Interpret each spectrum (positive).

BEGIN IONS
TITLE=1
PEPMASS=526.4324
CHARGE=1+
89.060 100
133.086 75
327.203 18 C14H31O8+
177.112 17
239.149 12 C10H23O6+
90.063 10
158.913 8
328.139 7
71.086 7 C5H11+
362.868 7
337.185 7
332.716 7
250.714 6
260.984 6
85.025 6
87.044 5 C4H7O2+
71.971 5
END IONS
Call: C27H60NO8+; most likely C27H56O8 as [M+NH4]+. No structure assigned. Eluted at 6.4 min.
Chance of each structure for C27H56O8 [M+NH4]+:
  CCCCCCCCCCCCCOCCOCCOCCOCCOCCOCCOCCO 19%
  CCCCCCCCCCCC(C)OCCOCCOCCOCCOCCOCCOCCO (in silico) 10%
  other 71%

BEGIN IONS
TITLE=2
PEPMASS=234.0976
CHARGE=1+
73.029 100 C3H5O2+
188.092 53 C8H14NO4+ (loss of CH2O2)
234.098 18 C9H16NO6+ (precursor)
217.107 6
189.095 5
116.071 5 C5H10NO2+
91.893 4
91.890 4
101.060 4 C5H9O2+
97.065 3
207.194 3
229.210 2
131.010 2
57.070 2
END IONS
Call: Composition C9H16NO6+; not identified further. Likely class: Carboxylic acids and derivatives. Eluted at 6.4 min.
Chance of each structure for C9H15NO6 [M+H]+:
  2-[bis(2-formyloxyethyl)amino]ethyl formate, O=COCCN(CCOC=O)CCOC=O 42%
  3-[bis(2-formyloxyethyl)amino]propanoic acid, O=COCCN(CCOC=O)CCC(=O)O 5%
  3-[bis(2-carboxyethyl)amino]propanoic acid, O=C(O)CCN(CCC(=O)O)CCC(=O)O 4%
  other 49%

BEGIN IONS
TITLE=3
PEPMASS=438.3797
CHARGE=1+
89.060 100
133.086 68
239.149 62 C10H23O6+
177.113 8
151.097 5 C6H15O4+
91.891 5
240.153 4
195.123 4
127.112 4
95.086 3
370.843 3
57.070 3
109.101 3
409.170 3
87.044 3
396.225 3
399.803 3
136.135 3
END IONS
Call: C23H52NO6+; most likely C23H48O6 as [M+NH4]+. No structure assigned. Likely class: Organooxygen compounds. Eluted at 6.4 min.
Chance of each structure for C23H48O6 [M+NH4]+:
  2-[2-[2-[2-(2-tridecoxyethoxy)ethoxy]ethoxy]ethoxy]ethanol, CCCCCCCCCCCCCOCCOCCOCCOCCOCCO 22%
  CCCCCCCCCCCC(C)OCCOCCOCCOCCOCCO (in silico) 5%
  other 73%

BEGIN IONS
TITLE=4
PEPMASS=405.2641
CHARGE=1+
127.112 100 C8H15O+
109.101 56 C8H13+
149.024 46 C8H5O3+
57.070 16 C4H9+
71.086 14 C5H11+
128.115 10
150.027 5
110.105 5
69.070 5 C5H9+
91.891 4
83.086 4
113.096 3
223.864 3
389.736 3
229.251 3
71.049 3
209.193 3
98.060 3
END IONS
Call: C24H37O5+; most likely C24H36O5 as [M+H]+. No structure assigned. Likely class: Benzene and substituted derivatives. Eluted at 6.4 min.

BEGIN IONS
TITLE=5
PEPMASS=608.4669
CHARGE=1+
184.074 100 C5H15NO4P+
104.107 84 C5H14NO+
86.097 17 C5H12N+
125.000 10 C2H6O4P+
185.077 7
60.081 5 C3H10N+
89.060 4
105.110 4
64.978 3
150.145 2
91.927 2
67.929 2
144.908 2
180.149 2
73.029 2
END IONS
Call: LPC 24:0, C32H66NO7P, [M+H]+; lysophosphatidylcholine by its class-specific fragments. Branching and the place of the chain on the backbone are not determined. Eluted at 6.4 min.

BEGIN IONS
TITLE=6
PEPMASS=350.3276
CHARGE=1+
151.097 100 C6H15O4+
89.060 81
133.086 11
152.100 11
90.977 9
107.070 8 C4H11O3+
81.070 6 C6H9+
109.101 5 C8H13+
71.086 5 C5H11+
86.043 4
277.239 4
219.098 4
131.934 4
83.086 4
196.046 4
69.070 4
121.078 3
65.043 3
END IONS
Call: C19H44NO4+; most likely C19H40O4 as [M+NH4]+. No structure assigned. Likely class: Organooxygen compounds. Eluted at 6.5 min.
Chance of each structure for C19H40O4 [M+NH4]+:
  2-[2-(2-tridecoxyethoxy)ethoxy]ethanol, CCCCCCCCCCCCCOCCOCCOCCO 50%
  2-[2-(2-tridecan-2-yloxyethoxy)ethoxy]ethanol, CCCCCCCCCCCC(C)OCCOCCOCCO 9%
  other 41%

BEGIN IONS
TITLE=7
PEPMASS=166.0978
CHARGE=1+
124.087 100 C6H10N3+ (loss of C2H2O)
166.098 30 C8H12N3O+ (precursor)
83.061 12 C4H7N2+ (loss of C4H5NO)
107.049 11 C7H7O+ (loss of CH5N3)
84.960 10
125.071 9 C6H9N2O+ (loss of C2H3N)
125.090 7
59.061 6 C2H7N2+
120.081 5
107.060 3
148.087 2
60.081 2
91.890 2
125.082 2
END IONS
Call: C8H12N3O+; most likely C8H11N3O as [M+H]+. No structure assigned. Eluted at 6.6 min.

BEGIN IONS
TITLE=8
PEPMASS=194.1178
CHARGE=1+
194.118 100 C11H16NO2+ (precursor)
135.117 70 C10H15+ (loss of CHNO2)
135.044 47 C8H7O2+ (loss of C3H9N)
89.060 23
58.066 18 C3H8N+
93.070 9 C7H9+
107.086 8 C8H11+ (loss of C3H5NO2)
136.121 7
133.086 6
60.045 5 C2H6NO+
136.048 5
73.029 4 C3H5O2+
91.893 3
152.144 3
91.890 3
149.962 3
154.967 2
131.951 2
END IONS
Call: Ion formula probably C11H16NO2+. Eluted at 6.6 min.
Chance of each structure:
  (3-carboxyphenyl)methyl-trimethylazanium, C[N+](C)(C)Cc1cccc(C(=O)O)c1 as [M]+ 30%
  (4-carboxyphenyl)methyl-trimethylazanium, C[N+](C)(C)Cc1ccc(C(=O)O)cc1 as [M]+ 17%
  1,3-Benzodioxolylbutanamine, CCC(N)Cc1ccc2c(c1)OCO2 as [M+H]+ 7%
  other 46%

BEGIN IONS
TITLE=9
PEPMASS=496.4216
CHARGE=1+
89.060 100
133.086 53
283.176 50 C12H27O7+
184.074 27
104.107 22
91.891 11
177.112 11
195.122 7 C8H19O5+
407.106 6
74.930 6
103.039 6 C4H7O3+
260.162 5
490.886 5
133.169 5
180.848 5
91.893 5
93.923 5
90.063 5
END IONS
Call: Composition C26H58NO7+; not identified further. Eluted at 6.6 min.

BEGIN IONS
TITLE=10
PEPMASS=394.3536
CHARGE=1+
195.123 100 C8H19O5+
89.060 84
133.086 39
107.070 10 C4H11O3+
196.126 10
151.097 10 C6H15O4+
177.112 8
90.063 5
90.977 5
363.656 4
91.892 4
134.089 4
193.878 4
346.883 3
57.070 3
162.114 3
149.023 3
108.120 3
END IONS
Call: C21H48NO5+; most likely C21H44O5 as [M+NH4]+. No structure assigned. Likely class: Organooxygen compounds. Eluted at 6.7 min.
Chance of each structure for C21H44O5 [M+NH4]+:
  2-[2-[2-(2-tridecoxyethoxy)ethoxy]ethoxy]ethanol, CCCCCCCCCCCCCOCCOCCOCCOCCO 13%
  2-[2-[2-(2-tridecan-7-yloxyethoxy)ethoxy]ethoxy]ethanol, CCCCCCC(CCCCCC)OCCOCCOCCOCCO 6%
  CCCCCCCCCCCC(C)OCCOCCOCCOCCO (in silico) 4%
  other 77%

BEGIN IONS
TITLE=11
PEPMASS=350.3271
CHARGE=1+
151.097 100 C6H15O4+
89.060 67
91.891 13
133.086 8
152.100 6
57.070 5 C4H9+
107.071 5 C4H11O3+
184.889 5
109.101 4 C8H13+
236.024 4
123.117 4
115.996 4
95.086 4
97.101 4
144.875 4
106.109 3
208.816 3
50.968 3
END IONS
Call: C19H44NO4+; most likely C19H40O4 as [M+NH4]+. No structure assigned. Likely class: Organooxygen compounds. Eluted at 6.7 min.
Chance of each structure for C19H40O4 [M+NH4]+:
  2-[2-(2-tridecoxyethoxy)ethoxy]ethanol, CCCCCCCCCCCCCOCCOCCOCCO 50%
  2-[2-(2-tridecan-2-yloxyethoxy)ethoxy]ethanol, CCCCCCCCCCCC(C)OCCOCCOCCO 9%
  other 41%

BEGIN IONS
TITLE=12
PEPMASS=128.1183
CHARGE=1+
111.092 100 C6H11N2+ (loss of NH3)
70.065 45 C4H8N+ (loss of C2H6N2)
85.076 30 C4H9N2+ (loss of C2H5N)
59.061 24 C2H7N2+ (loss of C4H7N)
60.045 18
128.118 11 C6H14N3+ (precursor)
86.060 7
83.061 7 C4H7N2+ (loss of C2H7N)
58.066 6 C3H8N+ (loss of C3H6N2)
87.092 5 C4H11N2+ (loss of C2H3N)
112.095 4
100.076 3
88.076 3
86.097 3
73.040 3
100.087 3
72.081 2
82.065 2
END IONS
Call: Composition C6H14N3+; not identified further. Eluted at 6.7 min.
Chance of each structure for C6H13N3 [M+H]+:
  2-(2-methyl-4,5-dihydroimidazol-1-yl)ethanamine, CC1=NCCN1CCN 10%
  other 90%

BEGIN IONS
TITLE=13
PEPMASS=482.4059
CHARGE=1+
89.060 100
133.086 68
283.175 38 C12H27O7+
177.112 10
284.179 6
85.029 5 C4H5O2+
240.232 5 C15H30NO+
90.977 4
261.732 4
69.070 4
85.101 4
73.029 3
END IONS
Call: C25H56NO7+; most likely C25H52O7 as [M+NH4]+. No structure assigned. Likely class: Organooxygen compounds. Eluted at 6.7 min.
Chance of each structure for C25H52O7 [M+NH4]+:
  CCCCCCCCCCCCCOCCOCCOCCOCCOCCOCCO 28%
  CCCCCCCCCCCC(C)OCCOCCOCCOCCOCCOCCO (in silico) 6%
  other 66%

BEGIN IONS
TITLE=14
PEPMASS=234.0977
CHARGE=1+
73.029 100 C3H5O2+
188.092 45 C8H14NO4+ (loss of CH2O2)
234.098 23 C9H16NO6+ (precursor)
91.891 5
151.033 5
189.095 4
116.071 4 C5H10NO2+
74.032 3
END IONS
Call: Composition C9H16NO6+; not identified further. Likely class: Carboxylic acids and derivatives. Eluted at 6.7 min.
Chance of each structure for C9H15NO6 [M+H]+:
  2-[bis(2-formyloxyethyl)amino]ethyl formate, O=COCCN(CCOC=O)CCOC=O 42%
  3-[bis(2-formyloxyethyl)amino]propanoic acid, O=COCCN(CCOC=O)CCC(=O)O 5%
  3-[bis(2-carboxyethyl)amino]propanoic acid, O=C(O)CCN(CCC(=O)O)CCC(=O)O 4%
  other 49%

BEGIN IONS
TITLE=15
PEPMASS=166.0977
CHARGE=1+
124.087 100 C6H10N3+ (loss of C2H2O)
166.098 25 C8H12N3O+ (precursor)
83.061 11 C4H7N2+ (loss of C4H5NO)
125.071 10 C6H9N2O+ (loss of C2H3N)
125.082 9
107.049 6 C7H7O+ (loss of CH5N3)
125.090 6
59.061 6 C2H7N2+
107.061 5 C6H7N2+ (loss of C2H5NO)
120.081 4
109.076 4 C6H9N2+ (loss of C2H3NO)
122.071 4
150.103 4
85.076 3
126.103 3
148.087 2
69.045 2
149.071 2
END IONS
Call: Composition C8H12N3O+; not identified further. Eluted at 6.8 min.

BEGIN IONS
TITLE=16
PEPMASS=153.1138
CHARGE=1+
112.087 100 C5H10N3+ (loss of C2H3N)
153.114 61 C7H13N4+ (precursor)
111.092 45 C6H11N2+ (loss of CH2N2)
110.071 27 C5H8N3+ (loss of C2H5N)
136.087 26 C7H10N3+ (loss of NH3)
95.061 24 C5H7N2+ (loss of C2H6N2)
70.066 21 C4H8N+ (loss of C3H5N3)
85.076 12 C4H9N2+ (loss of C3H4N2)
109.076 10 C6H9N2+ (loss of CH4N2)
71.061 10 C3H7N2+ (loss of C4H6N2)
111.079 9
114.103 8 C5H12N3+ (loss of C2HN)
112.051 7
72.081 6 C4H10N+ (loss of C3H3N3)
136.048 6
113.091 6
113.107 6 C6H13N2+ (loss of CN2)
68.050 4 C4H6N+ (loss of C3H7N3)
END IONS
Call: Composition C7H13N4+; not identified further. Eluted at 6.8 min.

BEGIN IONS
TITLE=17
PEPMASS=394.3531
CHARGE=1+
195.123 100 C8H19O5+
89.060 91
133.086 48
107.070 9 C4H11O3+
177.113 7
196.126 6
151.097 6 C6H15O4+
69.070 5 C5H9+
57.070 5 C4H9+
71.086 5 C5H11+
90.063 4
91.892 4
81.070 4 C6H9+
83.086 3
178.115 3
73.943 3
134.089 3
85.065 3
END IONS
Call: C21H48NO5+; most likely C21H44O5 as [M+NH4]+. No structure assigned. Likely class: Organooxygen compounds. Eluted at 6.8 min.
Chance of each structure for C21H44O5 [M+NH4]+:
  2-[2-[2-(2-tridecoxyethoxy)ethoxy]ethoxy]ethanol, CCCCCCCCCCCCCOCCOCCOCCOCCO 13%
  2-[2-[2-(2-tridecan-7-yloxyethoxy)ethoxy]ethoxy]ethanol, CCCCCCC(CCCCCC)OCCOCCOCCOCCO 6%
  CCCCCCCCCCCC(C)OCCOCCOCCOCCO (in silico) 4%
  other 77%

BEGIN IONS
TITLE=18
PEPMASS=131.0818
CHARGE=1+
85.076 100 C4H9N2+ (loss of CH2O2)
90.055 80 C3H8NO2+ (loss of C2H3N)
86.097 66
62.930 31
121.966 30
72.081 20 C4H10N+ (loss of CHNO2)
60.045 14 C2H6NO+ (loss of C3H5NO)
59.061 12 C2H7N2+ (loss of C3H4O2)
113.071 11 C5H9N2O+ (loss of H2O)
103.956 10
88.076 9 C4H10NO+ (loss of HNCO)
70.066 9 C4H8N+ (loss of CH3NO2)
74.097 8
72.045 7 C3H6NO+ (loss of C2H5NO)
88.112 6
84.081 5
90.977 5
71.050 5 C4H7O+ (loss of CH4N2O)
END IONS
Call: Composition C5H11N2O2+; not identified further. Eluted at 6.9 min.

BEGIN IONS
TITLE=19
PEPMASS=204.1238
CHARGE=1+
85.029 100 C4H5O2+
204.124 48 C9H18NO4+ (precursor)
60.081 14 C3H10N+
163.098 12
73.029 11 C3H5O2+
122.072 10
145.050 9 C6H9O4+ (loss of C3H9N)
161.083 8
124.087 7
136.087 7
110.072 6
162.907 6
148.087 5
162.078 5
144.102 5 C7H14NO2+ (loss of C2H4O2)
187.098 5 C9H15O4+ (loss of NH3)
111.092 5
58.066 5 C3H8N+
END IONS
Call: Composition C9H18NO4+; not identified further. Eluted at 6.9 min.

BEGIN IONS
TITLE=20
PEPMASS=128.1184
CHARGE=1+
111.092 100 C6H11N2+ (loss of NH3)
70.066 62 C4H8N+ (loss of C2H6N2)
85.076 47 C4H9N2+ (loss of C2H5N)
59.061 41 C2H7N2+ (loss of C4H7N)
60.045 24
128.118 15 C6H14N3+ (precursor)
83.061 13 C4H7N2+ (loss of C2H7N)
86.060 11
58.066 10 C3H8N+ (loss of C3H6N2)
112.095 6
111.055 5
88.076 4
100.087 3
112.076 3
87.092 3
86.080 3
84.081 2
71.069 2
END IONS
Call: Composition C6H14N3+; not identified further. Eluted at 6.9 min.
Chance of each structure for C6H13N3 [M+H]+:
  2-(2-methyl-4,5-dihydroimidazol-1-yl)ethanamine, CC1=NCCN1CCN 10%
  other 90%

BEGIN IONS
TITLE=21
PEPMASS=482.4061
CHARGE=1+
89.060 100
133.086 53
283.176 33 C12H27O7+
177.112 13
284.179 7
322.253 4
468.837 4
90.063 4
95.086 4
57.071 3
355.887 3
87.044 3
194.976 3
106.136 3
END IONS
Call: C25H56NO7+; most likely C25H52O7 as [M+NH4]+. No structure assigned. Likely class: Organooxygen compounds. Eluted at 6.9 min.
Chance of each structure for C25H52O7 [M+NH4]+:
  CCCCCCCCCCCCCOCCOCCOCCOCCOCCOCCO 28%
  CCCCCCCCCCCC(C)OCCOCCOCCOCCOCCOCCO (in silico) 6%
  other 66%

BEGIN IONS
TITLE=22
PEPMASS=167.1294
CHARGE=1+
125.082 100 C5H9N4+ (loss of C3H6)
124.087 69 C6H10N3+ (loss of C2H5N)
109.076 35 C6H9N2+ (loss of C2H6N2)
167.129 33 C8H15N4+ (precursor)
150.103 33 C8H12N3+ (loss of NH3)
111.092 25 C6H11N2+ (loss of C2H4N2)
122.071 24 C6H8N3+ (loss of C2H7N)
59.061 24 C2H7N2+
85.076 20 C4H9N2+ (loss of C4H6N2)
126.103 19 C6H12N3+ (loss of C2H3N)
125.090 13
89.060 11
81.045 11 C4H5N2+ (loss of C4H10N2)
83.061 10 C4H7N2+ (loss of C4H8N2)
70.066 10 C4H8N+ (loss of C4H7N3)
84.081 10 C5H10N+ (loss of C3H5N3)
98.071 10 C4H8N3+ (loss of C4H7N)
110.071 9 C5H8N3+ (loss of C3H7N)
END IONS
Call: Composition C8H15N4+; not identified further. Eluted at 6.9 min.

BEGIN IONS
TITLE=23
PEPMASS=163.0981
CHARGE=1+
82.053 100
123.079 78 C6H9N3+•
122.071 56 C6H8N3+ (loss of C2H3N)
163.098 51 C8H11N4+ (precursor)
81.045 47 C4H5N2+ (loss of C4H6N2)
54.034 43 C3H4N+
105.034 20
103.039 20
140.082 18
60.081 15
124.087 14 C6H10N3+ (loss of C2HN)
83.024 14
121.064 10 C6H7N3+•
136.087 8 C7H10N3+ (loss of HCN)
148.087 7
83.061 6 C4H7N2+ (loss of C4H4N2)
95.061 6 C5H7N2+ (loss of C3H4N2)
124.051 6
END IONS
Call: Composition C8H11N4+; not identified further. Eluted at 6.9 min.

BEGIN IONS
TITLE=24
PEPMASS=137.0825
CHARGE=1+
137.082 100 C6H9N4+ (precursor)
96.056 94 C4H6N3+ (loss of C2H3N)
56.050 77 C3H6N+ (loss of C3H3N3)
120.045 66
95.061 47 C5H7N2+ (loss of CH2N2)
97.076 36 C5H9N2+ (loss of CN2)
121.076 32
110.071 27 C5H8N3+ (loss of HCN)
55.030 25 C2H3N2+ (loss of C4H6N2)
109.076 23
83.061 19 C4H7N2+ (loss of C2H2N2)
68.050 17 C4H6N+ (loss of C2H3N3)
121.065 16
69.045 14 C3H5N2+ (loss of C3H4N2)
94.065 14
70.066 13 C4H8N+ (loss of C2HN3)
55.042 12
82.065 12 C5H8N+ (loss of CHN3)
END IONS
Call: Composition C6H9N4+; not identified further. Eluted at 6.9 min.

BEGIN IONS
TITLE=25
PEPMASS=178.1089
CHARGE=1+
137.082 100 C6H9N4+ (loss of C2H3N)
95.060 27 C5H7N2+ (loss of C3H5N3)
178.109 23 C8H12N5+ (precursor)
136.087 23 C7H10N3+ (loss of CH2N2)
161.082 18 C8H9N4+ (loss of NH3)
110.071 17 C5H8N3+ (loss of C3H4N2)
138.103 10 C7H12N3+ (loss of CN2)
96.056 9 C4H6N3+ (loss of C4H6N2)
111.092 8 C6H11N2+ (loss of C2HN3)
97.076 6 C5H9N2+ (loss of C3H3N3)
68.050 6 C4H6N+
120.056 5 C6H6N3+ (loss of C2H6N2)
109.076 5 C6H9N2+ (loss of C2H3N3)
112.087 5 C5H10N3+ (loss of C3H2N2)
73.029 5
97.040 5
162.103 5
122.071 4 C6H8N3+ (loss of C2H4N2)
END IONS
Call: Composition C8H12N5+; not identified further. Eluted at 6.9 min.

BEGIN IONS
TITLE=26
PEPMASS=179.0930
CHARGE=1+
137.082 100 C6H9N4+ (loss of C2H2O)
95.061 26 C5H7N2+ (loss of C3H4N2O)
136.087 19 C7H10N3+ (loss of HNCO)
138.103 16
179.093 15 C8H11N4O+ (precursor)
110.071 15 C5H8N3+ (loss of C3H3NO)
111.969 11
139.098 11
112.087 9 C5H10N3+ (loss of C3HNO)
96.056 8 C4H6N3+ (loss of C4H5NO)
97.076 8 C5H9N2+ (loss of C3H2N2O)
161.082 7 C8H9N4+ (loss of H2O)
138.086 7
68.050 7 C4H6N+
109.076 6 C6H9N2+ (loss of C2H2N2O)
111.092 6 C6H11N2+ (loss of C2N2O)
59.061 6 C2H7N2+
122.071 6 C6H8N3+ (loss of C2H3NO)
END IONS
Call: Composition C8H11N4O+; not identified further. Eluted at 7.0 min.

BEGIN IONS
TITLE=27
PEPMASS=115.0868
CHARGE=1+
70.066 100 C4H8N+ (loss of CH3NO)
73.076 60 C3H9N2+ (loss of C2H2O)
72.081 31 C4H10N+ (loss of HNCO)
97.076 21 C5H9N2+ (loss of H2O)
56.050 19 C3H6N+ (loss of C2H5NO)
115.087 9 C5H11N2O+ (precursor)
98.097 6
74.097 6
71.061 6 C3H7N2+ (loss of C2H4O)
98.060 5 C5H8NO+ (loss of NH3)
55.055 5 C4H7+ (loss of CH4N2O)
67.029 4 C3H3N2+ (loss of C2H8O)
74.060 4 C3H8NO+ (loss of C2H3N)
59.061 4 C2H7N2+ (loss of C3H4O)
88.022 4
58.066 4
73.040 4
75.056 3
END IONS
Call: C5H11N2O+; most likely C5H10N2O as [M+H]+. No structure assigned. Eluted at 7.0 min.

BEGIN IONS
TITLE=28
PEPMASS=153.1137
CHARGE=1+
112.087 100 C5H10N3+ (loss of C2H3N)
153.114 57 C7H13N4+ (precursor)
111.092 41 C6H11N2+ (loss of CH2N2)
110.071 26 C5H8N3+ (loss of C2H5N)
70.066 22 C4H8N+ (loss of C3H5N3)
95.061 22 C5H7N2+ (loss of C2H6N2)
136.087 21 C7H10N3+ (loss of NH3)
85.076 14 C4H9N2+ (loss of C3H4N2)
71.061 12 C3H7N2+ (loss of C4H6N2)
112.051 11
111.079 10
109.076 8 C6H9N2+ (loss of CH4N2)
68.050 5 C4H6N+ (loss of C3H7N3)
111.067 5 C4H7N4+ (loss of C3H6)
113.090 4
114.103 4 C5H12N3+ (loss of C2HN)
69.045 4 C3H5N2+ (loss of C4H8N2)
72.081 4 C4H10N+ (loss of C3H3N3)
END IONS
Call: Composition C7H13N4+; not identified further. Eluted at 7.0 min.

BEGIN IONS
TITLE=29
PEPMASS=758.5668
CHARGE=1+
184.074 100 C5H15NO4P+
89.060 17
59.050 16 C3H7O+
86.097 9 C5H12N+
133.086 7
185.077 7
87.044 6 C4H7O2+
103.075 4 C5H11O2+
101.060 4 C5H9O2+
125.000 4
73.029 3
744.803 3
658.553 3
289.288 3
280.793 3
87.081 3
338.783 3
441.663 3
END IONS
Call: C42H81NO8P+; most likely C42H80NO8P as [M+H]+. No structure assigned. Likely class: Glycerophospholipids. Eluted at 7.0 min.

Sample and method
Sample origin: Mus musculus
MS platform: Q Exactive
Material: feces
Method: C18 positive mode DDA Q Exactive
Project: Maternal Infant Mouse Antibiotics
